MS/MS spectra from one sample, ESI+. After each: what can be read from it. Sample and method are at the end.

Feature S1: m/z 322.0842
97.0288=14;110.0325=10;119.9489=6;137.0224=5 "C5H7F2S+";150.0234=5;152.0557=100;153.0090=6;153.0480=10;165.0439=4;180.0454=6;203.8800=5;206.0574=6;210.9865=6;214.1869=5;218.9395=6;220.9768=7;235.0802=4;236.0757=6;237.9885=5;263.1552=4;297.0750=6;300.9299=5
Result: Ion C15H14F2N3OS+; neutral C15H13F2N3OS, RDBE 10; structure open. Eluted at 1255 s.

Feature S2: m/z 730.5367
95.0866=7 "C7H11+";133.0927=5;135.1180=8 "C10H15+";150.1413=6;235.9887=4;251.2391=10 "C17H31O+";294.2760=5 "C19H36NO+";325.2726=6 "C20H37O3+";339.2846=9;340.2858=7 "C20H38NO3+";366.2250=5;450.3237=4 "C26H44NO5+";478.2393=7;586.4875=5;587.4611=4;589.5174=100 "C38H69O4+";590.5162=45 "C37H68NO4+";591.5269=18;592.5371=7;593.5025=6;726.5131=5;728.9945=6
Result: Lipid: PE 35:2 (C40H76NO8P, [M+H]+). Eluted at 1199 s.

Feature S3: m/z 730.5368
95.0882=5;135.1165=6 "C10H15+";145.0812=6;164.0128=5;176.0658=5;185.9928=5;200.9540=5;233.2259=5 "C17H29+";265.2474=7;294.2797=19 "C19H36NO+";339.2879=6 "C21H39O3+";442.7419=6;459.0154=5;564.5089=7;585.4874=5 "C38H65O4+";589.5184=100 "C38H69O4+";590.5260=55 "C34H73NO4P+";591.5302=20;592.5292=5;727.4785=7;727.6297=5;727.9838=6
Result: Lipid: PE 35:2 (C40H76NO8P, [M+H]+). Eluted at 1201 s.

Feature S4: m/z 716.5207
95.0873=4 "C7H11+";149.1303=4;237.2228=5 "C16H29O+";265.2527=5 "C18H33O+";280.2682=4;311.2570=4;572.4758=3;575.5046=100 "C37H67O4+";576.5062=44;577.5121=11
Result: Lipid: PE 34:2 (C39H74NO8P, [M+H]+). Eluted at 1230 s.

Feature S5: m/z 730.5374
109.1027=4 "C8H13+";135.1167=4;151.1483=3;265.2532=7 "C18H33O+";294.2798=6 "C19H36NO+";339.2861=3;589.5178=100 "C38H69O4+";590.5221=33;591.5302=18
Result: phosphatidylethanolamine; PE 35:2; C40H76NO8P; [M+H]+. Only the total of carbons and double bonds is known. Eluted at 1170 s.

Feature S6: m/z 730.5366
95.0815=4;119.1232=4;135.1239=3;149.1347=4;211.1049=4;233.2333=3;259.0949=8;265.2525=8 "C18H33O+";266.2545=4;295.0904=5;325.2774=5;327.1197=4;329.1187=4;339.2854=4;424.1913=4;503.2006=3;581.1822=4;589.5192=100 "C38H69O4+";590.5224=38;591.4935=5;591.5372=13 "C38H71O4+";592.5388=5
Result: Lipid: PE 35:2 (C40H76NO8P, [M+H]+). Eluted at 1127 s.

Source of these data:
Study organism: Colostethus panamansis
MS platform: maXis
Extract: ethyl acetate
Medium: R2A broth
Setting: dorsal skin
Project: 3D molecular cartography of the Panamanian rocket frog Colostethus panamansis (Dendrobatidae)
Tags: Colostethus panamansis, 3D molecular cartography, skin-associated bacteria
